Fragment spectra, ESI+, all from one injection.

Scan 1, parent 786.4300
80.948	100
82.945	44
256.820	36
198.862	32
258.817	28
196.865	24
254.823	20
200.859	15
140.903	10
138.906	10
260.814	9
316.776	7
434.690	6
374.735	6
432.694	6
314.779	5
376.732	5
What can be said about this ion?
No confident match or formula. RT = 0.3 min

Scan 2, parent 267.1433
73.029	100 (C3H5O2+)
89.060	90 (C4H9O2+)
133.086	41 (C6H13O3+)
239.149	13 (C10H23O6+)
177.112	5 (C8H17O4+)
Best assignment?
Likely formula C11H22O7 ([M+H]+, ion C11H23O7+). Likely class: Carboxylic acids and derivatives. Estimated probability 0.99. RT = 0.1 min.
Structure candidates for C11H22O7 [M+H]+, most likely first: O=COCCOCCOCCOCCOCCO (in silico) (22%); other (78%)

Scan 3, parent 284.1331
266.123	100 (C10H20NO7+)
146.081	91 (C6H12NO3+)
248.113	75 (C10H18NO6+)
122.081	55 (C4H12NO3+)
284.133	55 (precursor)
104.070	31 (C4H10NO2+)
128.071	20 (C6H10NO2+)
230.102	17 (C10H16NO5+)
188.091	17 (C8H14NO4+)
80.948	15
97.029	11 (C5H5O2+)
164.091	9 (C6H14NO4+)
218.102	9 (C9H16NO5+)
98.060	9 (C5H8NO+)
85.028	7 (C4H5O2+)
170.081	7 (C8H12NO3+)
200.091	6 (C9H14NO4+)
156.065	6 (C7H10NO3+)
Annotation?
[M+H]+ of C10H21NO8; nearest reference O=CC(NCC(O)C(O)CO)C(O)C(O)C(O)CO, or a close isomer. RT = 0.3 min

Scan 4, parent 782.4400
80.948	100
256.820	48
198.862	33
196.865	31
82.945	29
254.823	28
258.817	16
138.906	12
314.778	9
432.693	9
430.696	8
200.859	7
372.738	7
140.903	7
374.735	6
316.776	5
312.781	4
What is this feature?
No confident match or formula. RT = 0.3 min

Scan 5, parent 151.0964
89.060	100 (C4H9O2+)
122.019	24
132.065	20
128.019	20
86.060	12
104.070	10
100.024	8
99.003	8
92.900	6
57.034	6 (C3H5O+)
56.050	6
105.003	6
105.070	5
107.070	5 (C4H11O3+)
122.081	5
132.004	4
What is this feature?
Likely formula C6H14O4 ([M+H]+, ion C6H15O4+). Likely class: Organooxygen compounds. Estimated probability 0.97. RT = 0.1 min.
Structure candidates for C6H14O4 [M+H]+, most likely first: Triethylene glycol, OCCOCCOCCO (56%); other (44%)

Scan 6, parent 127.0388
109.028	100 (C6H5O2+)
81.034	36 (C5H5O+)
84.960	33
127.039	14 (precursor)
102.970	8
110.032	4
69.034	4 (C4H5O+)
Annotation?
The ion is C6H7O3+. Estimated probability 1.00. RT = 0.1 min

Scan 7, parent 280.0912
221.018	100 (C5H11NaO6P+)
104.107	72 (C5H14NO+ choline)
280.091	41 (precursor)
86.096	15 (C5H12N+)
Best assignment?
C8H20NO6P, seen as [M+Na]+; assigned to Glycero-3-phosphocholine, C[N+](C)(C)CCOP(=O)([O-])OCC(O)CO. Likely class: Glycerophospholipids. Estimated probability 0.98. RT = 0.3 min.
Structure candidates for C8H20NO6P [M+Na]+, most likely first: Glycero-3-phosphocholine, C[N+](C)(C)CCOP(=O)([O-])OCC(O)CO (98%); other (2%)

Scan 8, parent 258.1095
104.107	100 (C5H14NO+)
258.110	18 (precursor)
80.948	13
82.945	13
125.000	10 (C2H6O4P+)
184.073	7 (C5H15NO4P+)
86.096	6 (C5H12N+)
What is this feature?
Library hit: Glycero-3-phosphocholine; C8H21NO6P; [M]+; C[N+](C)(C)CCOP(=O)(O)OCC(O)CO. Compound class: Lipids and lipid-like molecules / Glycerophospholipids. RT = 0.3 min

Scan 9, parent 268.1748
73.029	100 (C3H5O2+)
89.060	74 (C4H9O2+)
133.086	35 (C6H13O3+)
195.122	13 (C8H19O5+)
90.063	7
74.032	5
177.112	5 (C8H17O4+)
239.149	5 (C10H23O6+)
134.089	4
223.117	4 (C9H19O6+)
What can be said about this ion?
Likely formula C11H22O6 ([M+NH4]+, ion C11H26NO6+). Estimated probability 0.99. RT = 0.1 min.
Structure candidates for C11H22O6 [M+NH4]+, most likely first: CCOCCOCCOCCOCCOC=O (in silico) (10%); 3-[2-[2-[2-(2-hydroxyethoxy)ethoxy]ethoxy]ethoxy]propanal, O=CCCOCCOCCOCCOCCO (9%); 2-[2-[2-[2-(oxiran-2-ylmethoxy)ethoxy]ethoxy]ethoxy]ethanol, OCCOCCOCCOCCOCC1CO1 (4%); other (77%)

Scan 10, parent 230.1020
230.102	100 (precursor)
212.091	27 (C10H14NO4+)
104.071	19 (C4H10NO2+)
98.060	14 (C5H8NO+)
202.108	10 (C9H16NO4+)
184.097	9 (C9H14NO3+)
84.960	9
126.055	9 (C6H8NO2+)
200.091	8 (C9H14NO4+)
132.066	6 (C5H10NO3+)
192.911	5
99.044	5 (C5H7O2+)
69.034	3 (C4H5O+)
57.034	3 (C3H5O+)
144.066	2 (C6H10NO3+)
56.050	2 (C3H6N+)
210.921	2
94.027	2
Identity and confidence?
The ion is C10H16NO5+. Estimated probability 0.99. RT = 0.2 min

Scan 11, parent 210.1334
87.044	100 (C4H7O2+)
175.096	43 (C8H15O4+)
80.948	30
84.960	23
186.966	13
182.997	12
168.077	10
150.066	6
201.008	5
89.060	4 (C4H9O2+)
What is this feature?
Likely formula C8H16O5 ([M+NH4]+, ion C8H20NO5+). Estimated probability 0.98. RT = 0.2 min.
Structure candidates for C8H16O5 [M+NH4]+, most likely first: 2-[2-[2-(2-hydroxyethoxy)ethoxy]ethoxy]acetaldehyde, O=CCOCCOCCOCCO (9%); 2-(2-hydroxyethoxy)ethyl 4-hydroxybutanoate, O=C(CCCO)OCCOCCO (9%); other (82%)

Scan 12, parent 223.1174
73.029	100 (C3H5O2+)
89.060	50 (C4H9O2+)
155.975	24
200.972	18
133.086	17 (C6H13O3+)
177.956	15
195.123	9 (C8H19O5+)
156.983	8
Identity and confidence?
Likely formula C9H18O6 ([M+H]+, ion C9H19O6+). Likely class: Carboxylic acids and derivatives. Estimated probability 0.92. RT = 0.1 min.
Structure candidates for C9H18O6 [M+H]+, most likely first: 2-[2-[2-(2-hydroxyethoxy)ethoxy]ethoxy]ethyl formate, O=COCCOCCOCCOCCO (62%); other (38%)

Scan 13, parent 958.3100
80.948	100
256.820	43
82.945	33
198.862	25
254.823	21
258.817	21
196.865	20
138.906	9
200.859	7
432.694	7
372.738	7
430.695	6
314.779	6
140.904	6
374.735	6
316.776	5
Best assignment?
No annotation. RT = 0.3 min

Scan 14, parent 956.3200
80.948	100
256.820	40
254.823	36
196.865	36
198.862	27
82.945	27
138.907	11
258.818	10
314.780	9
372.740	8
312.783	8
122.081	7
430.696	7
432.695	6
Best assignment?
No annotation. RT = 0.3 min

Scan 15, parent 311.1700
89.060	100 (C4H9O2+)
73.029	80 (C3H5O2+)
133.086	42 (C6H13O3+)
239.149	11 (C10H23O6+)
177.112	11 (C8H17O4+)
283.175	7 (C12H27O7+)
Identity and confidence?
Likely formula C13H26O8 ([M+H]+, ion C13H27O8+). Likely class: Carboxylic acids and derivatives. Estimated probability 0.98. RT = 0.1 min.
Structure candidates for C13H26O8 [M+H]+, most likely first: O=COCCOCCOCCOCCOCCOCCO (58%); O=C(O)CCOCCOCCOCCOCCOCCO (3%); other (39%)

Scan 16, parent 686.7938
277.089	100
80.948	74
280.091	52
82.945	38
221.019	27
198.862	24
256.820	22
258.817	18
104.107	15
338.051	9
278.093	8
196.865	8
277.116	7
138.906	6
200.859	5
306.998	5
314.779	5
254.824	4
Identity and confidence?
Unassigned. RT = 0.3 min

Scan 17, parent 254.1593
87.044	100 (C4H7O2+)
213.923	18
131.070	13 (C6H11O3+)
219.122	8 (C10H19O5+)
73.029	7 (C3H5O2+)
84.960	7
151.096	7 (C6H15O4+)
Which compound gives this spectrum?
Likely formula C10H20O6 ([M+NH4]+, ion C10H24NO6+). Estimated probability 0.99. RT = 0.2 min.
Structure candidates for C10H20O6 [M+NH4]+, most likely first: O=CCOCCOCCOCCOCCO (15%); 2-[2-[2-(2-hydroxyethoxy)ethoxy]ethoxy]ethyl acetate, CC(=O)OCCOCCOCCOCCO (in silico) (3%); other (82%)

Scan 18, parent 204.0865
60.045	100 (C2H6NO+)
204.087	72 (precursor)
114.055	57 (C5H8NO2+)
163.940	39
96.044	37 (C5H6NO+)
126.055	31 (C6H8NO2+)
73.029	27 (C3H5O2+)
97.028	24 (C5H5O2+)
181.951	23
186.076	22 (C8H12NO4+)
138.055	17 (C7H8NO2+)
128.951	16
139.982	16
146.961	15
84.044	15 (C4H6NO+)
84.960	13
144.066	11 (C6H10NO3+)
176.092	9 (C7H14NO4+)
Which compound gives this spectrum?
The ion is C8H14NO5+. Estimated probability 0.99. RT = 0.2 min.
Structure candidates, most likely first: CC(=O)NC1C(O)C(O)OC(CO)C1O as [M+H-H2O]+ (7%); CC(=O)NC1C(O)C2COC(O2)C1O as [M+H]+ (6%); other (87%)

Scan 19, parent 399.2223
73.029	100 (C3H5O2+)
89.060	87 (C4H9O2+)
133.086	42 (C6H13O3+)
177.112	13 (C8H17O4+)
Annotation?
Likely formula C17H34O10 ([M+H]+, ion C17H35O10+). Estimated probability 0.93. RT = 0.1 min.
Structure candidates for C17H34O10 [M+H]+, most likely first: O=COCCOCCOCCOCCOCCOCCOCCOCCO (in silico) (17%); O=C(O)CCOCCOCCOCCOCCOCCOCCOCCO (15%); other (68%)

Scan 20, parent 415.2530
89.060	100 (C4H9O2+)
133.086	53 (C6H13O3+)
73.029	14
177.113	13 (C8H17O4+)
87.044	11 (C4H7O2+)
What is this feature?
C18H38O10, [M+H]+: Nonaethylene glycol or an isomer (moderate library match). OCCOCCOCCOCCOCCOCCOCCOCCOCCO. (Organic oxygen compounds / Organooxygen compounds). RT = 0.1 min

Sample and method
Source given for the study: environmental samples
Instrument: Q Exactive
Preparation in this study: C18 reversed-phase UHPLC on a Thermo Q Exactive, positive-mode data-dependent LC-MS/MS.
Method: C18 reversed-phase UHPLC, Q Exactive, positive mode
Title: EMP 500 Metabolomics
Keywords: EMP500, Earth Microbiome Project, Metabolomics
